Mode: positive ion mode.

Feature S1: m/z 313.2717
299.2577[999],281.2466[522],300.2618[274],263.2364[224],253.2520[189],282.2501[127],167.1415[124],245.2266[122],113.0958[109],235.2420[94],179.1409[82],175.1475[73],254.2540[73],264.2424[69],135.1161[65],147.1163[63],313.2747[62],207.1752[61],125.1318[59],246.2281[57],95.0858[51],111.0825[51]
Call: C19H37O3+; most likely C19H36O3 as [M+H]+. No structure assigned. Likely class: Fatty Acyls. Estimated probability 0.91. RT = 12.2 min.
Assigned peaks: 95.0858 C7H11+ | 113.0958 C7H13O+ | 125.1318 C9H17+ | 135.1161 C10H15+ | 147.1163 C11H15+ | 167.1415 C11H19O+ | 235.2420 C17H31+ | 245.2266 C18H29+ | 253.2520 C17H33O+ | 263.2364 C18H31O+ | 281.2466 C18H33O2+ | 299.2577 C18H35O3+ | 313.2747 precursor
Chance of each structure for C19H36O3 [M+H]+: Methyl 10-oxooctadecanoate, CCCCCCCCC(=O)CCCCCCCCC(=O)OC (44%) | other (56%)

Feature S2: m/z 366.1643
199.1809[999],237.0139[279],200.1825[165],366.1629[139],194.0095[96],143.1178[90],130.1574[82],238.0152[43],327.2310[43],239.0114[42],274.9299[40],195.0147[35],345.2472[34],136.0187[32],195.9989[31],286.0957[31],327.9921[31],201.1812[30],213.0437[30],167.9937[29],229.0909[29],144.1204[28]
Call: C18H28N3OS2+; most likely C18H27N3OS2 as [M+H]+. No structure assigned. Likely class: Benzothiazoles. Estimated probability 0.94. RT = 9.5 min.
Assigned peaks: 130.1574 C8H20N+ | 143.1178 C7H15N2O+ | 194.0095 C9H8NS2+ | 199.1809 C11H23N2O+ | 237.0139 C10H9N2OS2+ | 366.1629 precursor

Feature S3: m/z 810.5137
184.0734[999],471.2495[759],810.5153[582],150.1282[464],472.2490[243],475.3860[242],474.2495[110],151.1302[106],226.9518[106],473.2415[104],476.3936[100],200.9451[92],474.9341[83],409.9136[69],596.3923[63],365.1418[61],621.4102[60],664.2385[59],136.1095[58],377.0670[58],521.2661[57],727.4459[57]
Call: Precursor ion composition C47H73NO8P+; no structure assigned. RT = 13.3 min.
Assigned peaks: 150.1282 C10H16N+ | 473.2415 C27H38O5P+ | 521.2661 C28H42O7P+ | 727.4459 C46H64O5P+

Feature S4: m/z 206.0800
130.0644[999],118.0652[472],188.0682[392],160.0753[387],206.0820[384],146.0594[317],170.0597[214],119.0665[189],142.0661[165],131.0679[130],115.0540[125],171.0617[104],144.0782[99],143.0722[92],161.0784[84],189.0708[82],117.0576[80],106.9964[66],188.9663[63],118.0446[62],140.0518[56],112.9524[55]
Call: [M+H]+ of C11H11NO3. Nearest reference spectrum Indolelactic acid, O=C(O)C(O)Cc1c[nH]c2ccccc12; the fit is partial, so an isomer is as likely. (Organoheterocyclic compounds / Indoles and derivatives). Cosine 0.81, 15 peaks. RT = 3.7 min.
Assigned peaks: 115.0540 C9H7+ | 118.0652 C8H8N+ | 130.0644 C9H8N+ | 142.0661 C10H8N+ | 146.0594 C9H8NO+ | 160.0753 C10H10NO+ | 170.0597 C11H8NO+ | 188.0682 C11H10NO2+ | 206.0820 precursor

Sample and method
Source given for the study: mixed oral bacterial isolates
Mass spectrometer: maXis
This injection: material: biofilm extract
Data set: LCMS data from oral isolates during in vitro metabolism of sugar and lactate
